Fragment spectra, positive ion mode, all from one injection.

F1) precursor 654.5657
#1 239.2369 : 3
#2 265.2524 : 3
#3 355.2845 : 40 <C21H39O4+>
#4 381.2999 : 100 <C23H41O4+>
#5 383.3159 : 45 <C23H43O4+>
#6 409.3315 : 17 <C25H45O4+>
#7 549.4874 : 72 <C35H65O4+ (C4H11NO2 lost)>
#8 577.5192 : 31 <C37H69O4+ (C2H7NO2 lost)>
#9 637.5378 : 3
#10 654.5655 : 88 <C39H76NO6+ precursor>
ID: Level 3: TG 36:1 | C39H72O6 | [M+NH4]+. RT 501 s.

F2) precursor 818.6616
#1 184.0727 : 100 <C5H15NO4P+>
#2 185.0752 : 16
#3 186.0767 : 9
#4 650.6464 : 5 <C42H84NO3+ (C4H9O5P lost)>
#5 656.5703 : 8 <C39H79NO4P+ (C7H14O4 lost)>
#6 692.5895 : 8
#7 733.5440 : 13
#8 760.5796 : 7 <C42H83NO8P+ (C4H10 lost)>
#9 771.6141 : 55
#10 781.5538 : 74
ID: Level 3: PC 38:0 | C46H92NO8P | [M+H]+. RT 504 s.

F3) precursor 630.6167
#1 252.2681 : 4 <C17H34N+>
#2 264.2686 : 41 <C18H34N+>
#3 265.2715 : 1
#4 282.2792 : 7 <C18H36NO+>
#5 600.6056 : 3 <C41H78NO+ (CH2O lost)>
#6 604.6029 : 4 <C40H78NO2+ (C2H2 lost)>
#7 605.6064 : 6
#8 612.6072 : 10 <C42H78NO+ (H2O lost)>
#9 628.6254 : 1
#10 630.6167 : 100 <C42H80NO2+ precursor>
ID: Composition C42H80NO2+; not identified further. RT 507 s.

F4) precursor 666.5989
#1 339.2888 : 12 <C21H39O3+>
#2 341.3058 : 18 <C21H41O3+>
#3 365.3053 : 15 <C23H41O3+>
#4 367.3209 : 10 <C23H43O3+>
#5 369.2993 : 16 <C22H41O4+>
#6 523.4712 : 8 <C33H63O4+ (C8H17NO lost)>
#7 537.4865 : 9 <C34H65O4+ (C7H15NO lost)>
#8 631.5655 : 100 <C41H75O4+ (H2O + NH3 lost)>
#9 642.5676 : 24
#10 666.6040 : 38 <C41H80NO5+ precursor>
ID: Likely formula C41H76O5 ([M+NH4]+, ion C41H80NO5+). Likely class: Glycerolipids. RT 510 s.

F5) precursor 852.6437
#1 184.0723 : 3
#2 425.3966 : 4
#3 669.6355 : 10 <C42H85O5+ (C7H6NO3P lost)>
#4 711.6285 : 50 <C47H83O4+ (C2H8NO4P lost)>
#5 792.6305 : 3
#6 793.6266 : 21
#7 801.5767 : 7
#8 829.7174 : 67
#9 833.6067 : 100
#10 833.6973 : 13
ID: PE 44:4, C49H90NO8P, [M+H]+; phosphatidylethanolamine by its class-specific fragments. RT 511 s.

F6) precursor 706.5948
#1 263.2364 : 3 <C18H31O+>
#2 265.2526 : 1
#3 407.3154 : 40 <C25H43O4+>
#4 409.3318 : 35 <C25H45O4+>
#5 411.3463 : 2 <C25H47O4+>
#6 433.3307 : 4 <C27H45O4+>
#7 573.4857 : 3 <C37H65O4+ (C6H15NO2 lost)>
#8 601.5189 : 45 <C39H69O4+ (C4H11NO2 lost)>
#9 689.5718 : 8 <C43H77O6+ (NH3 lost)>
#10 706.5979 : 100 <C43H80NO6+ precursor>
ID: Likely formula C43H76O6 ([M+NH4]+, ion C43H80NO6+). RT 515 s.

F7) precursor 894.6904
#1 184.0716 : 11
#2 411.0476 : 3
#3 587.0511 : 1
#4 605.0693 : 1
#5 700.5539 : 1
#6 756.5512 : 1 <C42H79NO8P+ (C10H18 lost)>
#7 756.6130 : 2
#8 834.3655 : 2
#9 847.7053 : 20
#10 894.6950 : 100 <C52H97NO8P+ precursor>
ID: Level 3: PC 44:4 | C52H96NO8P | [M+H]+. RT 517 s.

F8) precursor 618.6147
#1 250.2525 : 2 <C17H32N+>
#2 252.2689 : 4 <C17H34N+>
#3 264.2684 : 42 <C18H34N+>
#4 282.2794 : 6 <C18H36NO+>
#5 573.4859 : 6
#6 588.6082 : 2 <C40H78NO+ (CH2O lost)>
#7 598.4891 : 4
#8 599.5027 : 28
#9 600.6066 : 9 <C41H78NO+ (H2O lost)>
#10 618.6169 : 100 <C41H80NO2+ precursor>
ID: Composition C41H80NO2+; not identified further. RT 523 s.

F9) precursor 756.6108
#1 293.2261 : 2 <C22H29+>
#2 311.2364 : 4 <C22H31O+>
#3 411.3460 : 36 <C25H47O4+>
#4 455.3139 : 8 <C29H43O4+>
#5 483.3453 : 1
#6 623.4998 : 2 <C41H67O4+ (C6H15NO2 lost)>
#7 651.5318 : 8 <C43H71O4+ (C4H11NO2 lost)>
#8 697.6058 : 14
#9 739.5864 : 3 <C47H79O6+ (NH3 lost)>
#10 756.6105 : 100 <C47H82NO6+ precursor>
ID: [M+NH4]+ of TG 44:6, C47H78O6 (rule-based lipid annotation). Sum composition; the individual chains are not resolved. RT 526 s.

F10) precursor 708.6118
#1 59.0638 : 8
#2 409.3302 : 89 <C25H45O4+>
#3 411.3456 : 23 <C25H47O4+>
#4 435.3459 : 31 <C27H47O4+>
#5 437.3620 : 9 <C27H49O4+>
#6 575.5020 : 40 <C37H67O4+ (C6H15NO2 lost)>
#7 603.5329 : 53 <C39H71O4+ (C4H11NO2 lost)>
#8 687.5526 : 18
#9 691.5828 : 4 <C43H79O6+ (NH3 lost)>
#10 708.6132 : 100 <C43H82NO6+ precursor>
ID: triacylglycerol; TG 40:2; C43H78O6; [M+NH4]+. RT 531 s.

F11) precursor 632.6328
#1 252.2688 : 4 <C17H34N+>
#2 264.2688 : 42 <C18H34N+>
#3 282.2791 : 7 <C18H36NO+>
#4 368.3873 : 1
#5 602.6199 : 3 <C41H80NO+ (CH2O lost)>
#6 614.6227 : 12 <C42H80NO+ (H2O lost)>
#7 630.6351 : 1
#8 632.6325 : 100 <C42H82NO2+ precursor>
ID: Composition C42H82NO2+; not identified further. RT 535 s.

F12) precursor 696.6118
#1 395.3159 : 3 <C24H43O4+>
#2 397.3309 : 34 <C24H45O4+>
#3 409.3305 : 9 <C25H45O4+>
#4 423.3459 : 38 <C26H47O4+>
#5 551.5045 : 3 <C35H67O4+ (C7H15NO2 lost)>
#6 577.5175 : 41 <C37H69O4+ (C5H13NO2 lost)>
#7 591.5333 : 10 <C38H71O4+ (C4H11NO2 lost)>
#8 625.5184 : 23
#9 670.5935 : 9 <C40H80NO6+ (C2H2 lost)>
#10 696.6122 : 100 <C42H82NO6+ precursor>
ID: Composition C42H82NO6+; not identified further. RT 540 s.

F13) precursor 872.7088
#1 184.0731 : 14 <C5H15NO4P+>
#2 299.0623 : 1
#3 355.0722 : 3
#4 575.4999 : 1 <C37H67O4+>
#5 577.5131 : 1
#6 696.6083 : 2 <C42H83NO4P+ (C8H16O4 lost)>
#7 793.6115 : 11
#8 832.2391 : 15
#9 869.9498 : 1
#10 872.7095 : 100 <C50H99NO8P+ precursor>
ID: Fragments are those of a phosphatidylcholine. Mass fits PC 42:1, C50H98NO8P, as [M+H]+. RT 540 s.

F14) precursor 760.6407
#1 184.0727 : 100 <C9H12O4+•>
#2 423.3454 : 21 <C26H47O4+>
#3 463.3767 : 28 <C29H51O4+>
#4 489.3932 : 23 <C31H53O4+>
#5 573.4846 : 51 <C37H65O4+ (C10H21NO2 lost)>
#6 575.5024 : 10 <C37H67O4+ (C10H19NO2 lost)>
#7 603.5325 : 20 <C39H71O4+ (C8H15NO2 lost)>
#8 722.6262 : 61 <C44H84NO6+ (C3H2 lost)>
#9 722.7115 : 25
#10 743.6163 : 13 <C47H83O6+ (NH3 lost)>
ID: Formula only (level 4): ion C47H86NO6+; adduct uncertain. RT 544 s.

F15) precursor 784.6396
#1 184.0725 : 37 <C9H12O4+•>
#2 411.3478 : 21 <C25H47O4+>
#3 437.3616 : 56 <C27H49O4+>
#4 439.3787 : 48 <C27H51O4+>
#5 549.4900 : 33
#6 577.5165 : 41 <C37H69O4+>
#7 603.5342 : 19 <C39H71O4+ (C10H15NO2 lost)>
#8 710.6266 : 71
#9 744.5585 : 19
#10 784.6422 : 100 <C49H86NO6+ precursor>
ID: The ion is best explained as C49H86NO6+. RT 547 s.

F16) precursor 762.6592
#1 463.3774 : 11 <C29H51O4+>
#2 465.3935 : 17 <C29H53O4+>
#3 489.3922 : 13 <C31H53O4+>
#4 491.4092 : 7 <C31H55O4+>
#5 573.4851 : 8 <C37H65O4+ (C10H23NO2 lost)>
#6 575.5018 : 13 <C37H67O4+ (C10H21NO2 lost)>
#7 601.5169 : 10 <C39H69O4+ (C8H19NO2 lost)>
#8 615.4930 : 6
#9 660.6643 : 9 <C44H86NO2+ (C3H2O4 lost)>
#10 762.6592 : 100 <C47H88NO6+ precursor>
ID: Composition C47H88NO6+; not identified further. RT 557 s.

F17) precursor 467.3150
#1 181.0845 : 4
#2 197.0806 : 55 <C10H13O4+>
#3 215.1785 : 3 <C16H23+>
#4 217.1941 : 4 <C16H25+>
#5 231.1000 : 3 <C14H15O3+>
#6 237.1118 : 6 <C13H17O4+>
#7 435.2892 : 5 <C29H39O3+ (CH4O lost)>
#8 449.3063 : 7 <C30H41O3+ (H2O lost)>
#9 455.3168 : 24
#10 467.3158 : 100 <C30H43O4+ precursor>
ID: Formula only (level 4): ion C30H43O4+; adduct uncertain. RT 565 s.

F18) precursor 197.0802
#1 83.0496 : 6 <C5H7O+ (C5H6O3 lost)>
#2 111.0435 : 6 <C6H7O2+ (C4H6O2 lost)>
#3 136.0511 : 11 <C8H8O2+•>
#4 139.0385 : 8 <C7H7O3+ (C3H6O lost)>
#5 151.0747 : 22 <C9H11O2+ (CH2O2 lost)>
#6 154.0618 : 42 <C8H10O3+•>
#7 164.0460 : 6 <C9H8O3+•>
#8 169.0856 : 17 <C9H13O3+ (CO lost)>
#9 182.0566 : 21 <C9H10O4+•>
#10 197.0802 : 100 <C10H13O4+ precursor>
ID: Composition C10H13O4+; not identified further. RT 567 s.

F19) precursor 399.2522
#1 181.0848 : 6 <C10H13O3+>
#2 197.0801 : 67 <C10H13O4+>
#3 215.1792 : 4 <C16H23+ (C9H12O4 lost)>
#4 219.0999 : 5
#5 231.1004 : 5 <C14H15O3+ (C11H20O lost)>
#6 237.1114 : 5 <C13H17O4+ (C12H18 lost)>
#7 367.2294 : 9
#8 381.2429 : 15 <C25H33O3+ (H2O lost)>
#9 387.2537 : 20
#10 399.2524 : 100 <C25H35O4+ precursor>
ID: Composition C25H35O4+; not identified further. RT 567 s.

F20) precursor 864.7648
#1 519.4408 : 38 <C33H59O4+>
#2 543.4413 : 16
#3 549.4875 : 18 <C35H65O4+>
#4 551.5038 : 34 <C35H67O4+>
#5 565.4824 : 18 <C35H65O5+>
#6 577.5196 : 20 <C37H69O4+>
#7 591.4982 : 100 <C37H67O5+>
#8 623.5040 : 14
#9 802.6909 : 51 <C50H92NO6+ (C3H10O lost)>
#10 847.7360 : 40 <C53H99O7+ (NH3 lost)>
ID: Composition C53H102NO7+; not identified further. RT 570 s.

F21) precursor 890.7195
#1 545.4554 : 46 <C35H61O4+>
#2 569.4551 : 19 <C37H61O4+>
#3 575.5015 : 44 <C37H67O4+>
#4 577.5172 : 55 <C37H69O4+>
#5 591.4967 : 72 <C37H67O5+>
#6 617.5123 : 100 <C39H69O5+>
#7 619.5284 : 14 <C39H71O5+>
#8 855.7411 : 16
#9 873.7498 : 64
#10 884.7537 : 35
ID: Best ion formula, uncertain: C57H96NO6+. RT 574 s.

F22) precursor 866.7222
#1 545.4553 : 13 <C35H61O4+>
#2 547.4709 : 33 <C35H63O4+>
#3 569.4556 : 10 <C37H61O4+>
#4 593.5099 : 5 <C37H69O5+>
#5 595.4706 : 10 <C39H63O4+>
#6 599.5021 : 10 <C39H67O4+>
#7 601.5166 : 4 <C39H69O4+>
#8 621.4860 : 5 <C41H65O4+>
#9 849.6965 : 15 <C55H93O6+ (NH3 lost)>
#10 866.7213 : 100 <C55H96NO6+ precursor>
ID: triacylglycerol; TG 52:7; C55H92O6; [M+NH4]+. RT 578 s.

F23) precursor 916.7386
#1 571.4703 : 9 <C37H63O4+>
#2 595.4701 : 8 <C39H63O4+>
#3 597.4857 : 9 <C39H65O4+>
#4 601.5179 : 13 <C39H69O4+>
#5 603.5319 : 9 <C39H71O4+>
#6 617.5118 : 19 <C39H69O5+>
#7 619.5278 : 7 <C39H71O5+>
#8 881.7570 : 7
#9 899.7595 : 23
#10 916.7488 : 100 <C59H98NO6+ precursor>
ID: Lipid: TG 56:10 (C59H94O6, [M+NH4]+). RT 579 s.

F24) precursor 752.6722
#1 451.3808 : 5
#2 453.3904 : 16
#3 465.3933 : 5 <C29H53O4+>
#4 479.4096 : 27 <C30H55O4+>
#5 493.4188 : 5
#6 507.4334 : 6
#7 523.4695 : 5 <C33H63O4+>
#8 577.5154 : 19 <C37H69O4+ (C9H21NO2 lost)>
#9 591.5358 : 6 <C38H71O4+ (C8H19NO2 lost)>
#10 752.6764 : 100 <C46H90NO6+ precursor>
ID: Lipid: TG 43:1 (C46H86O6, [M+NH4]+). RT 580 s.

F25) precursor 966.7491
#1 621.4884 : 19 <C41H65O4+>
#2 645.4857 : 2
#3 647.5029 : 3
#4 695.5026 : 3
#5 848.6805 : 6
#6 921.7465 : 24
#7 933.6828 : 6
#8 933.7885 : 76
#9 949.7363 : 3
#10 966.7581 : 100 <C63H100NO6+ precursor>
ID: Lipid: TG 60:13 (C63H96O6, [M+NH4]+). Only the total of carbons and double bonds is known. RT 582 s.

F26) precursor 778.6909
#1 467.4084 : 45 <C29H55O4+>
#2 481.4229 : 9 <C30H57O4+>
#3 495.4384 : 24 <C31H59O4+>
#4 505.4229 : 11 <C32H57O4+>
#5 521.4558 : 10 <C33H61O4+>
#6 523.4707 : 18 <C33H63O4+>
#7 549.4865 : 12 <C35H65O4+>
#8 551.5027 : 26 <C35H67O4+>
#9 740.6734 : 33 <C45H90NO6+ (C3H2 lost)>
#10 778.6891 : 100 <C48H92NO6+ precursor>
ID: Composition C48H92NO6+; not identified further. RT 582 s.

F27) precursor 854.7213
#1 533.4545 : 9 <C34H61O4+>
#2 535.4693 : 7 <C34H63O4+>
#3 547.4636 : 6
#4 573.4799 : 4
#5 597.4863 : 4 <C39H65O4+>
#6 599.4990 : 11 <C39H67O4+>
#7 827.7019 : 4 <C52H93NO6+•>
#8 837.6920 : 6 <C54H93O6+ (NH3 lost)>
#9 844.7288 : 22
#10 854.7205 : 100 <C54H96NO6+ precursor>
ID: triacylglycerol; TG 51:6; C54H92O6; [M+NH4]+. RT 583 s.

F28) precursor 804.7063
#1 493.4245 : 7 <C31H57O4+>
#2 507.4396 : 10 <C32H59O4+>
#3 521.4544 : 6 <C33H61O4+>
#4 531.4385 : 7 <C34H59O4+>
#5 533.4546 : 8 <C34H61O4+>
#6 547.4718 : 14 <C35H63O4+>
#7 559.4706 : 7 <C36H63O4+>
#8 575.5025 : 11 <C37H67O4+>
#9 577.5180 : 8 <C37H69O4+>
#10 804.7071 : 100 <C50H94NO6+ precursor>
ID: Lipid: TG 47:3 (C50H90O6, [M+NH4]+). RT 585 s.

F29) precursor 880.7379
#1 535.4706 : 19 <C34H63O4+>
#2 561.4860 : 3 <C36H65O4+>
#3 575.4999 : 7 <C37H67O4+>
#4 607.4708 : 3 <C40H63O4+>
#5 609.4858 : 4 <C40H65O4+>
#6 621.4860 : 3 <C41H65O4+>
#7 623.4977 : 3
#8 863.7095 : 5 <C56H95O6+ (NH3 lost)>
#9 876.7047 : 19
#10 880.7366 : 100 <C56H98NO6+ precursor>
ID: [M+NH4]+ of TG 53:7, C56H94O6 (rule-based lipid annotation). RT 591 s.

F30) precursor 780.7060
#1 481.4250 : 14 <C30H57O4+>
#2 507.4399 : 22 <C32H59O4+>
#3 509.4554 : 23 <C32H61O4+>
#4 521.4553 : 20 <C33H61O4+>
#5 535.4719 : 23 <C34H63O4+>
#6 547.4720 : 19
#7 549.4866 : 12 <C35H65O4+>
#8 563.5023 : 8 <C36H67O4+>
#9 754.6878 : 11 <C46H92NO6+ (C2H2 lost)>
#10 780.7063 : 100 <C48H94NO6+ precursor>
ID: Composition C48H94NO6+; not identified further. Likely class: Glycerolipids. RT 593 s.

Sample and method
Source: Rattus norvegicus
Preparation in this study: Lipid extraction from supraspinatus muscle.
Time: 60 days after surgery
Health: rotator cuff tear
Setting: right shoulder
Material: supraspinatus muscle
Dataset: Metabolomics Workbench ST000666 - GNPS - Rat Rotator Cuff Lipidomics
